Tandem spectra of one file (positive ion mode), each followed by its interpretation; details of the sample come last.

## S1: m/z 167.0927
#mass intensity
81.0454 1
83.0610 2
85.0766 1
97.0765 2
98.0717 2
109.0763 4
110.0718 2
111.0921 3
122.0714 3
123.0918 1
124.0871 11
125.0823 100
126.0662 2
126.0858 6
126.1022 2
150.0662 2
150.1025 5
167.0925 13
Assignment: Ion C7H11N4O+, likely [M+H]+ of C7H10N4O; structure open. RT = 369 s.
Assigned peaks: 167.0925: precursor | 125.0823: C5H9N4+ (C2H2O lost) | 124.0871: C6H10N3+ (HNCO lost) | 109.0763: C6H9N2+ (CH2N2O lost)
Candidates for C7H10N4O [M+H]+, with the chance of each: CC(=O)Nc1nc(C)nc(C)n1 (in silico): 0.06 | CC(=O)Nc1nnc(C)c(C)n1 (in silico): 0.05 | N-[6-(methylamino)pyrimidin-4-yl]acetamide, CNc1cc(NC(C)=O)ncn1: 0.04 | none of these: 0.85

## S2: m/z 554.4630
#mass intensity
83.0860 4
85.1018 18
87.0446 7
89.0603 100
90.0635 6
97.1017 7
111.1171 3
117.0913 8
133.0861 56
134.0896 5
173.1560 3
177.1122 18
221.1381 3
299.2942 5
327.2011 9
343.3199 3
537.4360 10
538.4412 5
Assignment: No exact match. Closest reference: Polidocanol, CCCCCCCCCCCCOCCOCCOCCOCCOCCOCCOCCOCCOCCO ([M+NH4]+ 600.4681), shifted by -46.0055 (-CH2O2). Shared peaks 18, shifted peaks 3. Likely C29H60O8, observed as [M+NH4]+. Treat the relationship as a lead only. RT = 379 s.
Assigned peaks: 537.4360: C29H61O8+ (NH3 lost) | 327.2011: C14H31O8+ | 117.0913: C6H13O2+ | 111.1171: C8H15+ | 97.1017: C7H13+ | 87.0446: C4H7O2+ | 85.1018: C6H13+ | 83.0860: C6H11+

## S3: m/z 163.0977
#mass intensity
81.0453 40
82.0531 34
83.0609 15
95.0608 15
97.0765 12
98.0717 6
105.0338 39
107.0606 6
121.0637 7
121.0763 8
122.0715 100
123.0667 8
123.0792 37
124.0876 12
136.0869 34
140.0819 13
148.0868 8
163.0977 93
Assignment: Ion formula C8H11N4+; adduct and structure open. RT = 379 s.
Assigned peaks: 163.0977: precursor | 136.0869: C7H10N3+ (HCN lost) | 124.0876: C6H10N3+ (C2HN lost) | 122.0715: C6H8N3+ (C2H3N lost) | 121.0763: C7H9N2+ (CH2N2 lost) | 107.0606: C6H7N2+ (C2H4N2 lost) | 98.0717: C4H8N3+ (C4H3N lost) | 97.0765: C5H9N2+ (C3H2N2 lost) | 95.0608: C5H7N2+ (C3H4N2 lost) | 83.0609: C4H7N2+ (C4H4N2 lost) | 81.0453: C4H5N2+ (C4H6N2 lost)

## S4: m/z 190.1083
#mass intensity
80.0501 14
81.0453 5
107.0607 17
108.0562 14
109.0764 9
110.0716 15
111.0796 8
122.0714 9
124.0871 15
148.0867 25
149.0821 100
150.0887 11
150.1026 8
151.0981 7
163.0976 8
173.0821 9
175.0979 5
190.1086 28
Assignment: Ion formula C9H12N5+; adduct and structure open. RT = 383 s.
Assigned peaks: 190.1086: precursor | 173.0821: C9H9N4+ (NH3 lost) | 163.0976: C8H11N4+ (HCN lost) | 151.0981: C7H11N4+ (C2HN lost) | 150.1026: C8H12N3+ (CN2 lost) | 149.0821: C7H9N4+ (C2H3N lost) | 148.0867: C8H10N3+ (CH2N2 lost) | 124.0871: C6H10N3+ (C3H2N2 lost) | 122.0714: C6H8N3+ (C3H4N2 lost) | 110.0716: C5H8N3+ (C4H4N2 lost) | 109.0764: C6H9N2+ (C3H3N3 lost) | 108.0562: C5H6N3+ (C4H6N2 lost) | 107.0607: C6H7N2+ (C3H5N3 lost) | 81.0453: C4H5N2+ (C5H7N3 lost) | 80.0501: C5H6N+ (C4H6N4 lost)

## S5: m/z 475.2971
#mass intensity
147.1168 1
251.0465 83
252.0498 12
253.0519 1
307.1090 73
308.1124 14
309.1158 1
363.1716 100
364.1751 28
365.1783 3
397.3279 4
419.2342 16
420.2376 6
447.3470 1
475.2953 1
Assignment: Ion C28H44O4P+, likely [M+H]+ of C28H43O4P; structure open. Likely class: Organic phosphoric acids and derivatives. RT = 390 s.
Assigned peaks: 475.2953: precursor | 419.2342: C24H36O4P+ (C4H8 lost) | 363.1716: C20H28O4P+ (C8H16 lost) | 307.1090: C16H20O4P+ (C12H24 lost) | 251.0465: C12H12O4P+
Candidates for C28H43O4P [M+H]+, with the chance of each: bis(2,4-ditert-butylphenyl) hydrogen phosphate, CC(C)(C)c1ccc(OP(=O)(O)Oc2ccc(C(C)(C)C)cc2C(C)(C)C)c(C(C)(C)C)c1: 0.30 | bis(2,6-ditert-butylphenyl) hydrogen phosphate, CC(C)(C)c1cccc(C(C)(C)C)c1OP(=O)(O)Oc1c(C(C)(C)C)cccc1C(C)(C)C: 0.07 | CC(C)(C)CC(C)(C)c1ccc(OP(=O)(O)Oc2ccc(C(C)(C)CC(C)(C)C)cc2)cc1: 0.04 | bis(3,5-ditert-butylphenyl) hydrogen phosphate, CC(C)(C)c1cc(OP(=O)(O)Oc2cc(C(C)(C)C)cc(C(C)(C)C)c2)cc(C(C)(C)C)c1: 0.03 | none of these: 0.56

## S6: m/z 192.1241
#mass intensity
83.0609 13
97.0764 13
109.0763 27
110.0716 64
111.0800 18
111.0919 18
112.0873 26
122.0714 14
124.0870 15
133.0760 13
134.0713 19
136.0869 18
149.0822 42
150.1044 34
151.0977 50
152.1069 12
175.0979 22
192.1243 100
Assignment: Ion formula C9H14N5+; adduct and structure open. RT = 395 s.
Assigned peaks: 192.1243: precursor | 175.0979: C9H11N4+ (NH3 lost) | 151.0977: C7H11N4+ (C2H3N lost) | 149.0822: C7H9N4+ (C2H5N lost) | 136.0869: C7H10N3+ (C2H4N2 lost) | 134.0713: C7H8N3+ (C2H6N2 lost) | 133.0760: C8H9N2+ (CH5N3 lost) | 124.0870: C6H10N3+ (C3H4N2 lost) | 122.0714: C6H8N3+ (C3H6N2 lost) | 112.0873: C5H10N3+ (C4H4N2 lost) | 111.0919: C6H11N2+ (C3H3N3 lost) | 110.0716: C5H8N3+ (C4H6N2 lost) | 109.0763: C6H9N2+ (C3H5N3 lost) | 97.0764: C5H9N2+ (C4H5N3 lost) | 83.0609: C4H7N2+ (C5H7N3 lost)

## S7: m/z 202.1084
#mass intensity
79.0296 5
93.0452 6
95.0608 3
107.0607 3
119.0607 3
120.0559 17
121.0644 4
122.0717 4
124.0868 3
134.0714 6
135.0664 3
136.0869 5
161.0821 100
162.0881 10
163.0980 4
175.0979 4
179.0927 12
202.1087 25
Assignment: Ion formula C10H12N5+; adduct and structure open. RT = 398 s.
Assigned peaks: 202.1087: precursor | 175.0979: C9H11N4+ (HCN lost) | 163.0980: C8H11N4+ (C2HN lost) | 161.0821: C8H9N4+ (C2H3N lost) | 136.0869: C7H10N3+ (C3H2N2 lost) | 134.0714: C7H8N3+ (C3H4N2 lost) | 120.0559: C6H6N3+ (C4H6N2 lost) | 93.0452: C5H5N2+ (C5H7N3 lost) | 79.0296: C4H3N2+ (C6H9N3 lost)

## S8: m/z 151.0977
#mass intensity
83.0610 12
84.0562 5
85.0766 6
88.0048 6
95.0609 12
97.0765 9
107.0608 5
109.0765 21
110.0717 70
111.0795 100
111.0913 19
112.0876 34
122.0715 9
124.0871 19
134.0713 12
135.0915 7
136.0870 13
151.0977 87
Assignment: Ion formula C7H11N4+; adduct and structure open. RT = 405 s.
Assigned peaks: 151.0977: precursor | 134.0713: C7H8N3+ (NH3 lost) | 124.0871: C6H10N3+ (HCN lost) | 122.0715: C6H8N3+ (CH3N lost) | 112.0876: C5H10N3+ (C2HN lost) | 111.0913: C6H11N2+ (CN2 lost) | 110.0717: C5H8N3+ (C2H3N lost) | 109.0765: C6H9N2+ (CH2N2 lost) | 107.0608: C6H7N2+ (CH4N2 lost) | 97.0765: C5H9N2+ (C2H2N2 lost) | 95.0609: C5H7N2+ (C2H4N2 lost) | 85.0766: C4H9N2+ (C3H2N2 lost) | 84.0562: C3H6N3+ (C4H5N lost) | 83.0610: C4H7N2+ (C3H4N2 lost)

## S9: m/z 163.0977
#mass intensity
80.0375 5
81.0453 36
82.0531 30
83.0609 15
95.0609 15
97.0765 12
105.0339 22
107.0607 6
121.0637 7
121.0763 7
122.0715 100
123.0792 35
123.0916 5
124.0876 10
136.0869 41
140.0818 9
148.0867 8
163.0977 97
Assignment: Ion formula C8H11N4+; adduct and structure open. RT = 415 s.
Assigned peaks: 163.0977: precursor | 136.0869: C7H10N3+ (HCN lost) | 124.0876: C6H10N3+ (C2HN lost) | 122.0715: C6H8N3+ (C2H3N lost) | 121.0763: C7H9N2+ (CH2N2 lost) | 107.0607: C6H7N2+ (C2H4N2 lost) | 97.0765: C5H9N2+ (C3H2N2 lost) | 95.0609: C5H7N2+ (C3H4N2 lost) | 83.0609: C4H7N2+ (C4H4N2 lost) | 81.0453: C4H5N2+ (C4H6N2 lost)

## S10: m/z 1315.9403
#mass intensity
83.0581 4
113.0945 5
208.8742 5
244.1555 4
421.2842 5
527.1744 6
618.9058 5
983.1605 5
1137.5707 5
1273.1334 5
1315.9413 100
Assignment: Unknown. RT = 416 s

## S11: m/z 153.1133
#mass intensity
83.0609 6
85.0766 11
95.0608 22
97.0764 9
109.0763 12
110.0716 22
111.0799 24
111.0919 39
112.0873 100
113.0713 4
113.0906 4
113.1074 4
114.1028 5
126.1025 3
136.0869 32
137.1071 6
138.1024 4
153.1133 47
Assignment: Ion formula C7H13N4+; adduct and structure open. RT = 420 s.
Assigned peaks: 153.1133: precursor | 136.0869: C7H10N3+ (NH3 lost) | 114.1028: C5H12N3+ (C2HN lost) | 113.1074: C6H13N2+ (CN2 lost) | 112.0873: C5H10N3+ (C2H3N lost) | 111.0919: C6H11N2+ (CH2N2 lost) | 110.0716: C5H8N3+ (C2H5N lost) | 109.0763: C6H9N2+ (CH4N2 lost) | 97.0764: C5H9N2+ (C2H4N2 lost) | 95.0608: C5H7N2+ (C2H6N2 lost) | 85.0766: C4H9N2+ (C3H4N2 lost) | 83.0609: C4H7N2+ (C3H6N2 lost)

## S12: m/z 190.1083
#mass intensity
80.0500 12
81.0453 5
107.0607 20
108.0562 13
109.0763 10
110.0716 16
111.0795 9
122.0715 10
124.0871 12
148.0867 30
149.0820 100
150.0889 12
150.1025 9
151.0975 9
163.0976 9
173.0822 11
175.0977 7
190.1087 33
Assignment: Ion formula C9H12N5+; adduct and structure open. RT = 420 s.
Assigned peaks: 190.1087: precursor | 173.0822: C9H9N4+ (NH3 lost) | 163.0976: C8H11N4+ (HCN lost) | 151.0975: C7H11N4+ (C2HN lost) | 150.1025: C8H12N3+ (CN2 lost) | 149.0820: C7H9N4+ (C2H3N lost) | 148.0867: C8H10N3+ (CH2N2 lost) | 124.0871: C6H10N3+ (C3H2N2 lost) | 122.0715: C6H8N3+ (C3H4N2 lost) | 110.0716: C5H8N3+ (C4H4N2 lost) | 109.0763: C6H9N2+ (C3H3N3 lost) | 108.0562: C5H6N3+ (C4H6N2 lost) | 107.0607: C6H7N2+ (C3H5N3 lost) | 81.0453: C4H5N2+ (C5H7N3 lost) | 80.0500: C5H6N+ (C4H6N4 lost)

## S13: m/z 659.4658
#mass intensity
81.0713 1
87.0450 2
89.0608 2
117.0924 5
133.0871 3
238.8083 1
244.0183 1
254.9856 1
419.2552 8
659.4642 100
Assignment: No confident match or formula. RT = 428 s

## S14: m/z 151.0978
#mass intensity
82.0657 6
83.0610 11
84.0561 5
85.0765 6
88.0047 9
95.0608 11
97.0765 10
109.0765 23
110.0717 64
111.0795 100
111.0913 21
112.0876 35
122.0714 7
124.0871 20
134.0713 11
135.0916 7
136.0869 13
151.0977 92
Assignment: Ion formula C7H11N4+; adduct and structure open. RT = 429 s.
Assigned peaks: 151.0977: precursor | 134.0713: C7H8N3+ (NH3 lost) | 124.0871: C6H10N3+ (HCN lost) | 122.0714: C6H8N3+ (CH3N lost) | 112.0876: C5H10N3+ (C2HN lost) | 111.0913: C6H11N2+ (CN2 lost) | 110.0717: C5H8N3+ (C2H3N lost) | 109.0765: C6H9N2+ (CH2N2 lost) | 97.0765: C5H9N2+ (C2H2N2 lost) | 95.0608: C5H7N2+ (C2H4N2 lost) | 85.0765: C4H9N2+ (C3H2N2 lost) | 84.0561: C3H6N3+ (C4H5N lost) | 83.0610: C4H7N2+ (C3H4N2 lost) | 82.0657: C5H8N+ (C2H3N3 lost)

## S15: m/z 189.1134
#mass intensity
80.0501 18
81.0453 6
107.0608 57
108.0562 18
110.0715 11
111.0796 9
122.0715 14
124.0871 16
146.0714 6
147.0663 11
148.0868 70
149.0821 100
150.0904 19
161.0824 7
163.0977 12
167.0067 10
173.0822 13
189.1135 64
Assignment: Tentative composition C10H13N4+. RT = 435 s.
Assigned peaks: 189.1135: precursor | 173.0822: C9H9N4+ (CH4 lost) | 163.0977: C8H11N4+ (C2H2 lost) | 161.0824: C8H9N4+ (C2H4 lost) | 150.0904: C7H10N4+• | 149.0821: C7H9N4+ (C3H4 lost) | 148.0868: C8H10N3+ (C2H3N lost) | 147.0663: C7H7N4+ (C3H6 lost) | 146.0714: C8H8N3+ (C2H5N lost) | 124.0871: C6H10N3+ (C4H3N lost) | 122.0715: C6H8N3+ (C4H5N lost) | 110.0715: C5H8N3+ (C5H5N lost) | 108.0562: C5H6N3+ (C5H7N lost) | 107.0608: C6H7N2+ (C4H6N2 lost) | 81.0453: C4H5N2+ (C6H8N2 lost) | 80.0501: C5H6N+ (C5H7N3 lost)

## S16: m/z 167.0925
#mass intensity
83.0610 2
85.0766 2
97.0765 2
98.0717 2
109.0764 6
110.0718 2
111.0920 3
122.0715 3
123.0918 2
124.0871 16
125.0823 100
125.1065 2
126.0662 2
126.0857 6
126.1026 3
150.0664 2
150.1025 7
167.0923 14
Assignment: Ion C7H11N4O+, likely [M+H]+ of C7H10N4O; structure open. Likely class: Organonitrogen compounds. RT = 441 s.
Assigned peaks: 167.0923: precursor | 125.0823: C5H9N4+ (C2H2O lost) | 124.0871: C6H10N3+ (HNCO lost) | 109.0764: C6H9N2+ (CH2N2O lost)
Candidates for C7H10N4O [M+H]+, with the chance of each: CC(=O)Nc1nc(C)nc(C)n1 (in silico): 0.06 | CC(=O)Nc1nnc(C)c(C)n1 (in silico): 0.05 | N-[6-(methylamino)pyrimidin-4-yl]acetamide, CNc1cc(NC(C)=O)ncn1: 0.04 | none of these: 0.85

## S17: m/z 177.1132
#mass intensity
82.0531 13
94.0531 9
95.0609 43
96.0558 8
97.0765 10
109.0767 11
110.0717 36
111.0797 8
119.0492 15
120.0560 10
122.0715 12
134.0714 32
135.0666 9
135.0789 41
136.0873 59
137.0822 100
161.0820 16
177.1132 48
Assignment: Ion formula C9H13N4+; adduct and structure open. RT = 446 s.
Assigned peaks: 177.1132: precursor | 161.0820: C8H9N4+ (CH4 lost) | 137.0822: C6H9N4+ (C3H4 lost) | 136.0873: C7H10N3+ (C2H3N lost) | 134.0714: C7H8N3+ (C2H5N lost) | 122.0715: C6H8N3+ (C3H5N lost) | 120.0560: C6H6N3+ (C3H7N lost) | 110.0717: C5H8N3+ (C4H5N lost) | 109.0767: C6H9N2+ (C3H4N2 lost) | 97.0765: C5H9N2+ (C4H4N2 lost) | 96.0558: C4H6N3+ (C5H7N lost) | 95.0609: C5H7N2+ (C4H6N2 lost)

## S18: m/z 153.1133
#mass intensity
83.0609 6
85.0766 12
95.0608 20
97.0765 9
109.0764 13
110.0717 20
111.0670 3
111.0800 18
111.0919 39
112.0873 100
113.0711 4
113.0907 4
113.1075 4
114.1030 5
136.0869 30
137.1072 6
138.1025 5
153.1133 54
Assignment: Ion formula C7H13N4+; adduct and structure open. RT = 448 s.
Assigned peaks: 153.1133: precursor | 136.0869: C7H10N3+ (NH3 lost) | 114.1030: C5H12N3+ (C2HN lost) | 113.1075: C6H13N2+ (CN2 lost) | 112.0873: C5H10N3+ (C2H3N lost) | 111.0919: C6H11N2+ (CH2N2 lost) | 110.0717: C5H8N3+ (C2H5N lost) | 109.0764: C6H9N2+ (CH4N2 lost) | 97.0765: C5H9N2+ (C2H4N2 lost) | 95.0608: C5H7N2+ (C2H6N2 lost) | 85.0766: C4H9N2+ (C3H4N2 lost) | 83.0609: C4H7N2+ (C3H6N2 lost)

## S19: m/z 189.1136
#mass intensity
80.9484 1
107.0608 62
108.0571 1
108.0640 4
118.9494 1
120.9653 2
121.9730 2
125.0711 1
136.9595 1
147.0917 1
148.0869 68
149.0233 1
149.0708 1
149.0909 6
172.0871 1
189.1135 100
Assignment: Ion formula C10H13N4+; adduct and structure open. RT = 466 s.
Assigned peaks: 189.1135: precursor | 148.0869: C8H10N3+ (C2H3N lost) | 107.0608: C6H7N2+ (C4H6N2 lost)

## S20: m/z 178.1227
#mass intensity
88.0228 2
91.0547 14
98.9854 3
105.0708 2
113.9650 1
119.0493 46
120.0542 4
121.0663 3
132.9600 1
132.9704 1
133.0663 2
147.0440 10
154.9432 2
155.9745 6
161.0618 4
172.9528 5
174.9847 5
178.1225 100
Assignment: Ion formula C11H16NO+; adduct and structure open. RT = 531 s.
Assigned peaks: 178.1225: precursor | 119.0493: C8H7O+ (C3H9N lost) | 105.0708: C8H9+ (C3H7NO lost) | 91.0547: C7H7+ (C4H9NO lost)

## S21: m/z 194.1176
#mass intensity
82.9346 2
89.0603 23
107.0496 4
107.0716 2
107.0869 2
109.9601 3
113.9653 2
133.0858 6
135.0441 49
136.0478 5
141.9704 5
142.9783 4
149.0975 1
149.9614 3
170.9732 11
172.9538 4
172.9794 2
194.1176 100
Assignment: Ion formula C11H16NO2+; adduct and structure open. RT = 532 s.
Assigned peaks: 194.1176: precursor | 135.0441: C8H7O2+ (C3H9N lost) | 107.0496: C7H7O+ (C4H9NO lost)

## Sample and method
Species: Homo sapiens
Instrument: Q Exactive
Preparation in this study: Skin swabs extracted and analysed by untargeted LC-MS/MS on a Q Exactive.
Sample metadata: material: skin swab
Title: MS Person Group 2
